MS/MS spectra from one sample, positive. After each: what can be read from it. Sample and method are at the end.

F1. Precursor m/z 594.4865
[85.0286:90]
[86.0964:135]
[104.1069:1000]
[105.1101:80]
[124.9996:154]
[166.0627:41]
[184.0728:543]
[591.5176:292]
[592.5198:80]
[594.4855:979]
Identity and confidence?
Ion C32H69NO6P+, likely [M+H]+ of C32H68NO6P; structure open. Estimated probability 0.95. Retention time: 17.0 min.
Annotated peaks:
  85.0286 C4H5O2+
  86.0964 C5H12N+
  104.1069 C5H14NO+
  124.9996 C2H6O4P+
  166.0627 C5H13NO3P+
  184.0728 C5H15NO4P+
  594.4855 precursor

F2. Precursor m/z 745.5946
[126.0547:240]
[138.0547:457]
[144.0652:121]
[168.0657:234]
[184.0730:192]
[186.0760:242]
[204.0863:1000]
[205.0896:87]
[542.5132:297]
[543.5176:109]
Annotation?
Ion C41H81N2O9+, likely [M+H]+ of C41H80N2O9; structure open. Class: Organooxygen compounds. Estimated probability 0.93. Retention time: 17.1 min.
Annotated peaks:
  126.0547 C6H8NO2+
  138.0547 C7H8NO2+
  144.0652 C6H10NO3+
  168.0657 C8H10NO3+
  184.0730 C9H12O4+•
  186.0760 C8H12NO4+
  204.0863 C8H14NO5+
  542.5132 C33H68NO4+
Chance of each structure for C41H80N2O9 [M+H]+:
  CCCCCCCCCCCCCCCC(=O)NC(COC1OC(CO)C(O)C(O)C1NC(C)=O)C(O)C(O)CCCCCCCCCCC(C)C (in silico), p=0.22
  none of these, p=0.78

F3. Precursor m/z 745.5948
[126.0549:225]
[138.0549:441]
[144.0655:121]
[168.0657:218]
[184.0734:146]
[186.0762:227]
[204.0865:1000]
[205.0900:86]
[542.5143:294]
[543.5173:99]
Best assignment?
Ion C41H81N2O9+, likely [M+H]+ of C41H80N2O9; structure open. Class: Organooxygen compounds. Estimated probability 0.93. Retention time: 17.1 min.
Annotated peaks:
  126.0549 C6H8NO2+
  138.0549 C7H8NO2+
  144.0655 C6H10NO3+
  168.0657 C8H10NO3+
  184.0734 C9H12O4+•
  186.0762 C8H12NO4+
  204.0865 C8H14NO5+
  542.5143 C33H68NO4+
Chance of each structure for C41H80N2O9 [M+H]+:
  CCCCCCCCCCCCCCCC(=O)NC(COC1OC(CO)C(O)C(O)C1NC(C)=O)C(O)C(O)CCCCCCCCCCC(C)C (in silico), p=0.22
  none of these, p=0.78

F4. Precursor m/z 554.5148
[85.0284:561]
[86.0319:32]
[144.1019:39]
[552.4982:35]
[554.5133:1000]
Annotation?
Composition C34H68NO4+; not identified further. Class: Fatty Acyls. Estimated probability 0.99. Retention time: 17.2 min.
Annotated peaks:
  85.0284 C4H5O2+
  144.1019 C7H14NO2+
  554.5133 precursor

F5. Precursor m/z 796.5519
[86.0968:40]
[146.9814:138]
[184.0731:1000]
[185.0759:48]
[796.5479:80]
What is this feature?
Ion C44H79NO9P+, likely [M+H]+ of C44H78NO9P; structure open. Class: Glycerophospholipids. Estimated probability 0.95. Retention time: 17.5 min.
Annotated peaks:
  184.0731 C5H15NO4P+
  796.5479 precursor

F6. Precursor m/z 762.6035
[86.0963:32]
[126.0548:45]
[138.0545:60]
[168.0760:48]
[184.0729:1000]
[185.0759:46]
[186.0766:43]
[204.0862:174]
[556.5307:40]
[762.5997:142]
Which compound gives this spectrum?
PC 34:0, C42H84NO8P, [M+H]+; phosphatidylcholine by its class-specific fragments. Retention time: 18.1 min.
Annotated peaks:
  126.0548 C6H8NO2+
  138.0545 C7H8NO2+
  184.0729 C5H15NO4P+
  204.0862 C8H14NO5+
  762.5997 precursor

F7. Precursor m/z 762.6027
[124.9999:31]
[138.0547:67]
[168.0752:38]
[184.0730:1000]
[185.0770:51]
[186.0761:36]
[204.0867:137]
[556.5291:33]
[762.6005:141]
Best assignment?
phosphatidylcholine; PC 34:0; C42H84NO8P; [M+H]+. Retention time: 18.1 min.
Annotated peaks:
  138.0547 C7H8NO2+
  184.0730 C5H15NO4P+
  204.0867 C8H14NO5+
  762.6005 precursor

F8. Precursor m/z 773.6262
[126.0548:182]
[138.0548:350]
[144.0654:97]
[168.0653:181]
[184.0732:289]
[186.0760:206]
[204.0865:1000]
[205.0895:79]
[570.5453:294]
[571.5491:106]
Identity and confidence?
Ion C43H85N2O9+, likely [M+H]+ of C43H84N2O9; structure open. Class: Organooxygen compounds. Estimated probability 0.91. Retention time: 18.2 min.
Annotated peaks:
  126.0548 C6H8NO2+
  138.0548 C7H8NO2+
  144.0654 C6H10NO3+
  168.0653 C8H10NO3+
  184.0732 C9H12O4+•
  186.0760 C8H12NO4+
  204.0865 C8H14NO5+
  570.5453 C35H72NO4+
Chance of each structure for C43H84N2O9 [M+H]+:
  CCCCCCCCCCCCCCCC(=O)NC(COC1OC(CO)C(O)C(O)C1NC(C)=O)C(O)C(O)CCCCCCCCCCCCC(C)C (in silico), p=0.11
  none of these, p=0.89

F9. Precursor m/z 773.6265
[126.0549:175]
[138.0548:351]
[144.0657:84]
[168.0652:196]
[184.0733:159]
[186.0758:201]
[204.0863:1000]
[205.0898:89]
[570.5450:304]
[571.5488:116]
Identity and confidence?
Ion C43H85N2O9+, likely [M+H]+ of C43H84N2O9; structure open. Class: Organooxygen compounds. Estimated probability 0.91. Retention time: 18.2 min.
Annotated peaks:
  126.0549 C6H8NO2+
  138.0548 C7H8NO2+
  144.0657 C6H10NO3+
  168.0652 C8H10NO3+
  184.0733 C9H12O4+•
  186.0758 C8H12NO4+
  204.0863 C8H14NO5+
  570.5450 C35H72NO4+
Chance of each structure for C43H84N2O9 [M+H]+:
  CCCCCCCCCCCCCCCC(=O)NC(COC1OC(CO)C(O)C(O)C1NC(C)=O)C(O)C(O)CCCCCCCCCCCCC(C)C (in silico), p=0.11
  none of these, p=0.89

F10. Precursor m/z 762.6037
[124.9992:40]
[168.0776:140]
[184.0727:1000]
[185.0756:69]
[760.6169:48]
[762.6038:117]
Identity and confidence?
Level 3: PC 34:0 | C42H84NO8P | [M+H]+. Retention time: 24.6 min.
Annotated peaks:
  168.0776 C5H15NO3P+
  184.0727 C5H15NO4P+
  762.6038 precursor

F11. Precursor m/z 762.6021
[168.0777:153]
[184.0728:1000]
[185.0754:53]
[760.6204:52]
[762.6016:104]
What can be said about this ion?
Fragments are those of a phosphatidylcholine. Mass fits PC 34:0, C42H84NO8P, as [M+H]+. Retention time: 24.7 min.
Annotated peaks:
  168.0777 C5H15NO3P+
  184.0728 C5H15NO4P+
  762.6016 precursor

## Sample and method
Source: Suberea (sponge)
Method: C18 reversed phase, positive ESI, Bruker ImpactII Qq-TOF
Setting: Solomon Islands
Material: frozen sponge tissue
Extract: dichloromethane-methanol (1:1)
Data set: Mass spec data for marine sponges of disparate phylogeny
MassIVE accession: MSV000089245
